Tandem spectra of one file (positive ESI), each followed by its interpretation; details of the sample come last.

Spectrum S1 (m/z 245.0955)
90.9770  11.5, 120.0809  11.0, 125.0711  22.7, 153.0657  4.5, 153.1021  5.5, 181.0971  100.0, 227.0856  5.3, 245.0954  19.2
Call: Likely formula C10H16N2O3S ([M+H]+, ion C10H17N2O3S+). Confidence 0.99. Retention time: 60 s.
Ranked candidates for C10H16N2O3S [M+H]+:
  Cyclo(L-Pro-OMet), C[S+]([O-])CCC1NC(=O)C2CCCN2C1=O 24%
  something else 76%

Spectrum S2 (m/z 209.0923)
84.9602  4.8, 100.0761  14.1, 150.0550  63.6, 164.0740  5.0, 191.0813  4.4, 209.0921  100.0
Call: Likely formula C10H12N2O3 ([M+H]+, ion C10H13N2O3+). Confidence 0.72. Retention time: 63 s.

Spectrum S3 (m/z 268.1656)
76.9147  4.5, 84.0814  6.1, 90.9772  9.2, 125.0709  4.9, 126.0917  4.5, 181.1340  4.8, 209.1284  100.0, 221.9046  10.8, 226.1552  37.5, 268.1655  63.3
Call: Peaks explained: 226.1552 C11H20N3O2+, 209.1284 C11H17N2O2+, 84.0814 C5H10N+. Likely formula C13H21N3O3 ([M+H]+, ion C13H22N3O3+). Confidence 0.92. Retention time: 142 s.
Ranked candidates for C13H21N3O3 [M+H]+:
  CC(=O)NCCCCC1NC(=O)C2CCCN2C1=O (in silico) 21%
  something else 79%

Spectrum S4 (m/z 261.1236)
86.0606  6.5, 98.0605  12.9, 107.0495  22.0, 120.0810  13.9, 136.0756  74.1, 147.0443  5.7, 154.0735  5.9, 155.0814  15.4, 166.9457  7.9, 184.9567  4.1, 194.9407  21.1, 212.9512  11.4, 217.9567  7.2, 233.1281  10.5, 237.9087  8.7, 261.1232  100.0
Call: Composition C14H17N2O3+; not identified further. Likely class: Carboxylic acids and derivatives. Confidence 1.00. Retention time: 165 s.

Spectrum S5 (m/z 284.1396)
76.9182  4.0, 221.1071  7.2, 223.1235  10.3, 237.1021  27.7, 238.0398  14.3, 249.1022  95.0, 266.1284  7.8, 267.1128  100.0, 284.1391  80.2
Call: Main product ions: 267.1128 C16H15N2O2+, 249.1022 C16H13N2O+, 237.1021 C15H13N2O+, 223.1235 C15H15N2+. Likely formula C16H17N3O2 ([M+H]+, ion C16H18N3O2+). Confidence 0.93. Retention time: 174 s.

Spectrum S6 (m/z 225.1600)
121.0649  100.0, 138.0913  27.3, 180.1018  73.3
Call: Composition C12H21N2O2+; not identified further. Likely class: Phenols. Confidence 1.00. Retention time: 174 s.
Ranked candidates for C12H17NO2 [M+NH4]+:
  C4 0 N-Acyl Tyramine, CCCC(=O)NCCc1ccc(O)cc1 20%
  something else 80%

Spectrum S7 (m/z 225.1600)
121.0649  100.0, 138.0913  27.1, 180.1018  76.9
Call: Main product ions: 180.1018 C10H14NO2+, 121.0649 C8H9O+. Composition C12H21N2O2+; not identified further. Likely class: Phenols. Confidence 1.00. Retention time: 179 s.
Ranked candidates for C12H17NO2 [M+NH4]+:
  C4 0 N-Acyl Tyramine, CCCC(=O)NCCc1ccc(O)cc1 20%
  something else 80%

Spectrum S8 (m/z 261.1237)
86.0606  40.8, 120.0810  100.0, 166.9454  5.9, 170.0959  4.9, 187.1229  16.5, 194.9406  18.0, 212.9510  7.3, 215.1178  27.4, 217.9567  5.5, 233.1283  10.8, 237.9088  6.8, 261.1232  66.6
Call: C14H16N2O3, [M+H]+: cyclo(-L-Phe-D-6-Hyp) or an isomer (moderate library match). O=C1C(Cc2ccccc2)NC(=O)C2(O)CCCN12. (Organic acids and derivatives / Carboxylic acids and derivatives). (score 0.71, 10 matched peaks). Retention time: 182 s.

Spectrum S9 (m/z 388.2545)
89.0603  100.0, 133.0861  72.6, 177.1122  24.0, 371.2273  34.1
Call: Octaethylene glycol, OCCOCCOCCOCCOCCOCCOCCOCCO; C16H34O9, [M+NH4]+. No standard was run. Confidence 0.91. Retention time: 184 s.
Ranked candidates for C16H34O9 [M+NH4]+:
  Octaethylene glycol, OCCOCCOCCOCCOCCOCCOCCOCCO 91%
  something else 9%

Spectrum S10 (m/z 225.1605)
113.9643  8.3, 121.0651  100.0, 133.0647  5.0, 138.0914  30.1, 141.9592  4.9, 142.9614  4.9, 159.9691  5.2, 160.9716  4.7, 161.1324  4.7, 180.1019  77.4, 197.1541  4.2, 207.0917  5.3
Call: Composition C12H21N2O2+; not identified further. Confidence 1.00. Retention time: 185 s.

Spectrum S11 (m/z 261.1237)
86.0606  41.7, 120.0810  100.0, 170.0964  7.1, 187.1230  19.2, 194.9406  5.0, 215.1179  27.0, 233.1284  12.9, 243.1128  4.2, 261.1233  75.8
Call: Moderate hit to cyclo(-L-Phe-D-6-Hyp), C12(O)CCCN1C(=O)C(Cc1ccccc1)NC2=O; C14H16N2O3 as [M+H]+. The formula is firmer than the structure. Class: Organic acids and derivatives > Carboxylic acids and derivatives. Retention time: 187 s.

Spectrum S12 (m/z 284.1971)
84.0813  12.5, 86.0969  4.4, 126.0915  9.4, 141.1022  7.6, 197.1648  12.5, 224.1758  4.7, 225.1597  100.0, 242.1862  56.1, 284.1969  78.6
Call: Likely formula C14H25N3O3 ([M+H]+, ion C14H26N3O3+). Confidence 0.73. Retention time: 195 s.
Ranked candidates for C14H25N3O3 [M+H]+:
  CC(=O)NCCCCC1NC(=O)C(CC(C)C)NC1=O (in silico) 13%
  something else 87%

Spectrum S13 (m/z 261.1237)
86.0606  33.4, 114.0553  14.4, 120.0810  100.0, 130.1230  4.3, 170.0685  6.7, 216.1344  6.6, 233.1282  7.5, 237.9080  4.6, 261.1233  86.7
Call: [M+H]+ of C14H16N2O3. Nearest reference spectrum cyclo(Phe-4-Hyp), C12CC(O)CN1C(=O)C(Cc1ccccc1)NC2=O; the fit is partial, so an isomer is as likely. Could also be cyclo(-L-Phe-D-6-Hyp) (O=C1C(Cc2ccccc2)NC(=O)C2(O)CCCN12). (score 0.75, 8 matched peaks). Retention time: 198 s.

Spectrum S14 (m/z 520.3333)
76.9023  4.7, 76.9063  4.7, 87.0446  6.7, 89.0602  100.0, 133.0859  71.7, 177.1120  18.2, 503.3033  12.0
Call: Assigned ions: 133.0859 C6H13O3+, 89.0602 C4H9O2+. [M+NH4]+, C22H46O12, OCCOCCOCCOCCOCCOCCOCCOCCOCCOCCOCCO, undecaethylene glycol [level 2]. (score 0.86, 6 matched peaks). Retention time: 204 s.

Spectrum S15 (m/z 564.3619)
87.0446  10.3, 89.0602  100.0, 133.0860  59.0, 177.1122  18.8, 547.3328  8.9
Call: Main product ions: 177.1122 C8H17O4+, 133.0860 C6H13O3+, 89.0602 C4H9O2+, 87.0446 C4H7O2+. C24H50O13, seen as [M+NH4]+. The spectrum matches dodecaethylene glycol, O(CCOCCOCCOCCOCCO)CCOCCOCCOCCOCCOCCOCCO (MSI level 2). Stereochemistry is not determined. (Organic oxygen compounds > Organooxygen compounds). Retention time: 210 s.

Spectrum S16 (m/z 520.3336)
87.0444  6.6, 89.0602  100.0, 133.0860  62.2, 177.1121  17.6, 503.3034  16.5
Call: Neutral formula C22H46O12 ([M+NH4]+); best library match undecaethylene glycol, SMILES OCCOCCOCCOCCOCCOCCOCCOCCOCCOCCOCCO. No standard was run, so an isomer is possible. Retention time: 214 s.

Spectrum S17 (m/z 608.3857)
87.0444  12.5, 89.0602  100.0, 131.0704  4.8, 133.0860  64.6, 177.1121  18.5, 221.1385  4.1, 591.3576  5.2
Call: Main product ions: 177.1121 C8H17O4+, 133.0860 C6H13O3+, 89.0602 C4H9O2+. [M+NH4]+ of C26H54O14. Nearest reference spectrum HO-PEG13-OH, OCCOCCOCCOCCOCCOCCOCCOCCOCCOCCOCCOCCOCCO; the fit is partial, so an isomer is as likely. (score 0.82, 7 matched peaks). Retention time: 216 s.

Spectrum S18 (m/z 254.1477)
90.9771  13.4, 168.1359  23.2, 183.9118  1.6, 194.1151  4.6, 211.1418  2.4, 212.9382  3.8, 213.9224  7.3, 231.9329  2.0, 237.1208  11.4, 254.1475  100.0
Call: Likely formula C10H21N3O3 ([M+Na]+, ion C10H21N3NaO3+). Confidence 0.95. Retention time: 216 s.

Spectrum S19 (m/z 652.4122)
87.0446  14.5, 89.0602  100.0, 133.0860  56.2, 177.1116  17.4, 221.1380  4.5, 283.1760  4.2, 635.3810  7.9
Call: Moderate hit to HO-PEG14-OH, OCCOCCOCCOCCOCCOCCOCCOCCOCCOCCOCCOCCOCCOCCO; C28H58O15 as [M+NH4]+. The formula is firmer than the structure. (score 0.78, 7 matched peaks). Retention time: 221 s.

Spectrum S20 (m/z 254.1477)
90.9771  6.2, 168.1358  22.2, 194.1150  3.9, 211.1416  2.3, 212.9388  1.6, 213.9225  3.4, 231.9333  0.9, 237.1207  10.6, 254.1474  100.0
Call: Likely formula C10H21N3O3 ([M+Na]+, ion C10H21N3NaO3+). Confidence 0.95. Retention time: 222 s.

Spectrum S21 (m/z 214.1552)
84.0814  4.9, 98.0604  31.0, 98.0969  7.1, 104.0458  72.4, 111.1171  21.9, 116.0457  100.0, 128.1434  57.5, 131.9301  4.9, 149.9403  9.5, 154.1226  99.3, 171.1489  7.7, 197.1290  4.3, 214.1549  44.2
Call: Composition C10H20N3O2+; not identified further. Confidence 0.94. Retention time: 222 s.

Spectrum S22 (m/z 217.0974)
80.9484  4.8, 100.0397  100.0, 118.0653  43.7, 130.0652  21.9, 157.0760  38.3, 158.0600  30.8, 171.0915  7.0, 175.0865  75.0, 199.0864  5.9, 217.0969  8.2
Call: Composition C12H13N2O2+; not identified further. Likely class: Indoles and derivatives. Confidence 1.00. Retention time: 229 s.

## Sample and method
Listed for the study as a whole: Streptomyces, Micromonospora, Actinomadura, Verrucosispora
Mass spectrometer: Q Exactive
Study design: Marine actinomycete strains isolated from sediments were cultured under identical conditions and their ethyl acetate crude extracts profiled by untargeted LC-MS/MS. The study compares metabolite profiles across strains and genera to assess the influence of taxonomy.
Sample: material: bacterial culture crude extract; time: 7 days; strain: PTE-052; extract: ethyl acetate; medium: medium A1; method: Q Exactive, C18, positive mode
Study: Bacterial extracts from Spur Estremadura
